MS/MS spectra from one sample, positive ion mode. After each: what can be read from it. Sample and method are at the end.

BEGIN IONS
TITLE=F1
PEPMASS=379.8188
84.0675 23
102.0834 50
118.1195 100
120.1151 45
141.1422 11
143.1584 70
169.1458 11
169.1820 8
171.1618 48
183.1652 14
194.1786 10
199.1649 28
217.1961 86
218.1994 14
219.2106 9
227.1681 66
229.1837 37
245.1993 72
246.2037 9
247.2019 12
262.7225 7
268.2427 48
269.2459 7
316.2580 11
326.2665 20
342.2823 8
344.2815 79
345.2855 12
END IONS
Not annotated. It comes off at 158 s.

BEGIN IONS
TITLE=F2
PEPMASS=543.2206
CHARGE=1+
280.0938 10 C17H14NO3+
283.1042 100
284.1078 15
317.0823 4
335.0904 9 C12H16N4NaO6+
363.0812 5
373.1687 3
END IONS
Composition C28H32N4NaO6+; not identified further. Class: Carboxylic acids and derivatives. (p = 0.98). It comes off at 91 s.

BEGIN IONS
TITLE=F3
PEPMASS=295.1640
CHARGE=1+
86.0955 3 C5H12N+
91.0527 18 C7H7+
118.0641 3
119.0475 14 C8H7O+
136.0741 100 C8H10NO+
137.0783 6
147.0444 3
247.1058 10
295.1628 9 C15H23N2O4+ (precursor)
END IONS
H-Tyr-Leu-OH, C15H22N2O4, [M+H]+, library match (level 2). SMILES CC(C)CC(NC(=O)C(N)Cc1ccc(O)cc1)C(=O)O Could also be H-Tyr-Ile-OH (CCC(C)C(NC(=O)C(N)Cc1ccc(O)cc1)C(=O)O). Compound class: Carboxylic acids and derivatives. It comes off at 101 s.

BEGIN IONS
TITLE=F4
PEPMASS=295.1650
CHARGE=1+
84.0444 5 C4H6NO+
86.0930 4
91.0524 12 C7H7+
119.0477 11 C8H7O+
132.1010 3
136.0745 100 C8H10NO+
137.0773 7
247.1065 12 C13H15N2O3+
249.1611 3
295.1608 8 C15H23N2O4+ (precursor)
END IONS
H-Tyr-Leu-OH, CC(C)CC(NC(=O)C(N)Cc1ccc(O)cc1)C(=O)O or a close isomer (C15H22N2O4, [M+H]+). Class: Carboxylic acids and derivatives. (p = 0.91). It comes off at 101 s.
Chance of each structure for C15H22N2O4 [M+H]+: H-Tyr-Leu-OH, CC(C)CC(NC(=O)C(N)Cc1ccc(O)cc1)C(=O)O (39%) | H-Tyr-Ile-OH, CCC(C)C(NC(=O)C(N)Cc1ccc(O)cc1)C(=O)O (9%) | something else (52%)

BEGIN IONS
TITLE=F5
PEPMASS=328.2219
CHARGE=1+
84.0790 10 C5H10N+
86.0952 18 C5H12N+
91.0528 5 C7H7+
110.0702 8 C5H8N3+
119.0493 5
120.0804 16
129.1008 12 C6H13N2O+
136.0744 71 C8H10NO+
137.0776 3
166.0859 6
169.0840 3
169.1316 32 C9H17N2O+
170.1306 4
183.1492 7
197.1282 27
211.1454 7
229.1539 100 C14H19N3+•
230.1553 7
231.1674 7 C11H23N2O3+
244.1645 3
328.2221 32 C16H30N3O4+ (precursor)
END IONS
Ion C16H30N3O4+, likely [M+H]+ of C16H29N3O4; structure open. Class: Carboxylic acids and derivatives. (p = 0.98). It comes off at 138 s.
Chance of each structure for C16H29N3O4 [M+H]+: Diprotin B, CC(C)CC(NC(=O)C1CCCN1C(=O)C(N)C(C)C)C(=O)O (44%) | CCC(C)C(NC(=O)C1CCCN1C(=O)C(N)C(C)C)C(=O)O (30%) | something else (26%)

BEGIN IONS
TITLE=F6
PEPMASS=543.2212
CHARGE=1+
280.0983 4
283.1040 100
284.1079 15
285.1110 4
299.0686 3
317.0792 7 C20H13O4+
318.0807 3
335.0890 17
345.0760 9 C13H14N4NaO6+
363.0853 20
END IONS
Composition C28H32N4NaO6+; not identified further. (p = 0.98). It comes off at 94 s.

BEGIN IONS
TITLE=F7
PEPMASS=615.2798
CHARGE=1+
84.0790 6 C5H10N+
129.1000 21 C6H13N2O+
139.0829 2
150.0568 6 C8H7FN2+•
177.0990 2
181.0957 4
195.1116 2
205.0984 3 C16H13+
209.0912 2
222.1218 6
240.1336 6
247.1095 52
248.1122 9
249.1048 2
286.1369 4
351.1664 5
358.1457 3 C17H20N5O4+
369.1750 9
370.1831 2
376.1524 4
466.2281 2
597.2712 2
615.2794 100 C32H36FN8O4+ (precursor)
END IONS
C32H36FN8O4+ fits the precursor and fragments; [M+H]+ of C32H35FN8O4. Structure not assigned. It comes off at 90 s.

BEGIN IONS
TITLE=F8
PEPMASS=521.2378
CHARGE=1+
107.0474 8 C7H7O+
136.0751 19 C8H10NO+
137.0775 3
154.0724 7
155.0806 10 C7H11N2O2+
188.0667 6
189.0781 3
233.1270 4 C13H17N2O2+
261.1217 100 C14H17N2O3+
262.1221 12
END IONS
Composition C28H33N4O6+; not identified further. Class: Carboxylic acids and derivatives. (p = 1.00). It comes off at 84 s.

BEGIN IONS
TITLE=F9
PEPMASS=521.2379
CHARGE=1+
107.0472 5 C7H7O+
136.0746 19 C8H10NO+
154.0718 3
155.0795 7 C7H11N2O2+
261.1225 100
262.1233 14
END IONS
Composition C28H33N4O6+; not identified further. Class: Carboxylic acids and derivatives. (p = 1.00). It comes off at 90 s.

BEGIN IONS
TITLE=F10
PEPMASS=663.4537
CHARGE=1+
147.1145 8
233.0361 4
251.0449 15
252.0450 5
307.1098 9
327.0769 56
328.0775 9
363.1684 5
383.1394 60 C22H24O4P+
384.1431 10
439.2030 100
440.2043 25
441.2068 3
495.2635 85 C30H40O4P+
496.2677 27
551.3293 32
552.3288 13 C34H49O4P+•
553.3325 3
607.3915 67
608.3927 32
609.3957 5
663.4524 83 C42H64O4P+ (precursor)
END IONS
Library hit: Tris(2,4-di-tert-butylphenyl)phosphate; C42H63O4P; [M+H]+; CC(C)(C)c1ccc(OP(=O)(Oc2ccc(C(C)(C)C)cc2C(C)(C)C)Oc2ccc(C(C)(C)C)cc2C(C)(C)C)c(C(C)(C)C)c1. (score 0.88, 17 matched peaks). It comes off at 574 s.

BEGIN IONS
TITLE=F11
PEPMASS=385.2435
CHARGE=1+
84.0806 7 C5H10N+
86.0949 17 C5H12N+
110.0695 6 C5H8N3+
120.0792 13
127.0843 15 C6H11N2O+
129.1009 9 C6H13N2O+
136.0750 10 C8H10NO+
143.1169 4
155.0809 12 C7H11N2O2+
169.1318 6 C9H17N2O+
171.1120 5 C8H15N2O2+
182.0807 3
215.1378 100 C10H19N2O3+
216.1405 8
217.1360 3
226.1536 3
268.1632 3
272.1587 33
339.2383 4
385.2425 13 C18H33N4O5+ (precursor)
END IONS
Ion C18H33N4O5+, likely [M+H]+ of C18H32N4O5; structure open. Class: Polypeptides. (p = 0.95). It comes off at 142 s.
Chance of each structure for C18H32N4O5 [M+H]+: CCC(C)C(N)C(=O)NCC(=O)N1CCCC1C(=O)NC(C(=O)O)C(C)C (in silico) (11%) | CC(C)CC(N)C(=O)NCC(=O)N1CCCC1C(=O)NC(C(=O)O)C(C)C (in silico) (11%) | something else (78%)

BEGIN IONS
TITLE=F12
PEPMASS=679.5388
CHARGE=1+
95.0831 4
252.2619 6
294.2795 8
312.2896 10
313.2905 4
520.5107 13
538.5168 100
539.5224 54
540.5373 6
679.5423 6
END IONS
Ion C36H76N2O7P+, likely [M+H]+ of C36H75N2O7P; structure open. Class: Organic phosphoric acids and derivatives. (p = 0.95). It comes off at 493 s.

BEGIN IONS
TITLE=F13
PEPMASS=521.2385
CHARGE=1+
107.0478 7 C7H7O+
136.0742 18 C8H10NO+
154.0726 5
155.0800 9 C7H11N2O2+
261.1220 100 C14H17N2O3+
262.1255 16
END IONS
Composition C28H33N4O6+; not identified further. Class: Carboxylic acids and derivatives. (p = 1.00). It comes off at 92 s.

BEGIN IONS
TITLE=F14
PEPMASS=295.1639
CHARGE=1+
91.0525 6 C7H7+
107.0468 3
119.0475 11 C8H7O+
136.0740 100 C8H10NO+
137.0767 8
247.1063 18 C13H15N2O3+
295.1617 7 C15H23N2O4+ (precursor)
END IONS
H-Tyr-Leu-OH, CC(C)CC(NC(=O)C(N)Cc1ccc(O)cc1)C(=O)O or a close isomer (C15H22N2O4, [M+H]+). Class: Carboxylic acids and derivatives. (p = 0.93). It comes off at 103 s.
Chance of each structure for C15H22N2O4 [M+H]+: H-Tyr-Leu-OH, CC(C)CC(NC(=O)C(N)Cc1ccc(O)cc1)C(=O)O (40%) | H-Tyr-Ile-OH, CCC(C)C(NC(=O)C(N)Cc1ccc(O)cc1)C(=O)O (9%) | something else (51%)

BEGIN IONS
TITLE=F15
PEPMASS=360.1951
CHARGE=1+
84.0430 6 C4H6NO+
84.0797 10 C5H10N+
86.0959 50 C5H12N+
104.0515 21 C4H10NS+
110.0685 14
116.0713 8
120.0810 23
129.1009 21 C6H13N2O+
132.0791 8 C9H10N+
159.0910 10 C10H11N2+
166.0853 9 C9H12NO2+
169.1321 66 C9H17N2O+
170.1348 6
188.0710 14 C8H14NO2S+
197.1279 46
200.1386 9
201.1046 11 C9H17N2OS+
205.0957 13
213.1247 7 C15H17O+
217.1324 16 C13H17N2O+
228.1327 17 C10H18N3O3+
229.1007 7 C15H17S+
229.1541 100 C14H19N3+•
230.1597 12
262.1196 8 C10H20N3O3S+
263.1409 6 C11H23N2O3S+
265.1588 10
360.1958 33
END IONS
Ion C16H30N3O4S+, likely [M+H]+ of C16H29N3O4S; structure open. (p = 0.91). It comes off at 146 s.
Chance of each structure for C16H29N3O4S [M+H]+: Met-Pro-Ile, CCC(C)C(NC(=O)C1CCCN1C(=O)C(N)CCSC)C(=O)O (10%) | Met-Pro-Leu, CSCCC(N)C(=O)N1CCCC1C(=O)NC(CC(C)C)C(=O)O (5%) | something else (85%)

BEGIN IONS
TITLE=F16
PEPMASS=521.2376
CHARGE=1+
107.0472 7 C7H7O+
136.0740 20 C8H10NO+
154.0715 4
155.0793 8 C7H11N2O2+
261.1219 100 C14H17N2O3+
262.1254 15
END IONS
Composition C28H33N4O6+; not identified further. Class: Carboxylic acids and derivatives. (p = 1.00). It comes off at 91 s.

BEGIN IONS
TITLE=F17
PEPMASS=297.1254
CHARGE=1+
84.0796 4 C5H10N+
103.0510 5
104.0523 5 C4H10NS+
112.0878 3
120.0792 100
121.0817 10
129.0995 4
150.0580 10
249.1258 3
297.1255 5 C14H21N2O3S+ (precursor)
END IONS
C14H20N2O3S, [M+H]+: H-Phe-Met-OH or an isomer (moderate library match). CSCCC(NC(=O)C(N)Cc1ccccc1)C(=O)O. Belongs to Organic acids and derivatives / Carboxylic acids and derivatives. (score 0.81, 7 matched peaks). It comes off at 127 s.

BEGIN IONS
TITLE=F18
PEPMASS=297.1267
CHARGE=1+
83.0599 6 C4H7N2+
86.0969 15
98.0691 5
103.0503 5 C3H7N2O2+
105.0540 5 C4H9O3+
110.0713 19
118.0647 5 C8H8N+
120.0795 100
121.0808 18
130.0833 4
133.0945 5 C5H13N2O2+
136.0740 15 C8H10NO+
150.0553 5
158.0604 5 C7H12NOS+
159.0799 5 C11H11O+
170.0666 4
184.1208 5
200.0983 4
208.1207 5
219.0673 5
234.8242 6
256.1774 5
265.1591 5
266.1516 5
269.1548 5
275.1780 5
293.1761 8
297.1237 11 C14H21N2O3S+ (precursor)
END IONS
Ion C14H21N2O3S+, likely [M+H]+ of C14H20N2O3S; structure open. Class: Carboxylic acids and derivatives. (p = 0.98). It comes off at 128 s.

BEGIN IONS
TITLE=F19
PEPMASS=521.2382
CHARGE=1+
107.0473 6 C7H7O+
136.0738 21 C8H10NO+
154.0718 5
155.0807 8 C7H11N2O2+
261.1219 100 C14H17N2O3+
262.1255 15
END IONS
Composition C28H33N4O6+; not identified further. Class: Carboxylic acids and derivatives. (p = 1.00). It comes off at 92 s.

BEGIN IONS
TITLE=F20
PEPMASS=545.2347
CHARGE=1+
97.0757 7 C5H9N2+
125.0691 22 C6H9N2O+
127.0834 5
130.0619 18
132.0801 7 C9H10N+
147.0758 12 C5H11N2O3+
155.0822 5
159.0913 41
160.0932 6
169.0816 5
170.0576 18 C11H8NO+
171.0599 5
203.1029 10
211.1238 5
227.0596 5
256.1421 25 C15H18N3O+
262.1016 16 C9H16N3O6+
283.1054 38 C16H15N2O3+
284.1014 6
284.1385 59 C21H18N+
373.1702 18
374.1657 5
399.1634 39 C20H23N4O5+
400.1715 7
448.1810 13
528.2120 7
543.2775 6
545.2340 100 C25H33N6O8+ (precursor)
END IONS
Ion C25H33N6O8+, likely [M+H]+ of C25H32N6O8; structure open. Class: Polypeptides. (p = 0.95). It comes off at 82 s.
Chance of each structure for C25H32N6O8 [M+H]+: NC(=O)CCC(NC(=O)C(CC(=O)O)NC(=O)C(Cc1c[nH]c2ccccc12)NC(=O)C1CCCN1)C(=O)O (in silico) (15%) | something else (85%)

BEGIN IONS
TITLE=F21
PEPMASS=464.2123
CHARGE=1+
86.0582 25 C4H8NO+
86.0961 3
120.0800 24
127.0840 3
129.1000 3
136.0724 4
143.0793 5 C6H11N2O2+
171.0750 8 C7H11N2O3+
177.1011 8 C10H13N2O+
215.1405 3
260.1213 100 C10H18N3O5+
261.1242 8
END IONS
Ion C21H30N5O7+, likely [M+H]+ of C21H29N5O7; structure open. Class: Carboxylic acids and derivatives. (p = 0.94). It comes off at 126 s.
Chance of each structure for C21H29N5O7 [M+H]+: CC(NC(=O)CNC(=O)C1CC(O)CN1C(=O)C(Cc1ccccc1)NC(=O)CN)C(=O)O (in silico) (22%) | something else (78%)

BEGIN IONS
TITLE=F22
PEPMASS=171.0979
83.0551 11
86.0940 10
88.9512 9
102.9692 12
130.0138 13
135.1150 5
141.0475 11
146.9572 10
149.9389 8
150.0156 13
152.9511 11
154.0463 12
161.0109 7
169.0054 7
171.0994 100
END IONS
Unknown. It comes off at 100 s.

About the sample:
Species named by the depositors: Homo sapiens
Mass spectrometer: maXis
Extract: SPE, 100% methanol elution
Strain: Bacteroides fragilis CL07T12C05
Setting: anaerobic
Material: culture supernatant
Method: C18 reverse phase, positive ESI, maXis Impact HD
Medium: brain heart infusion broth
Study: HMP cultures full set
MassIVE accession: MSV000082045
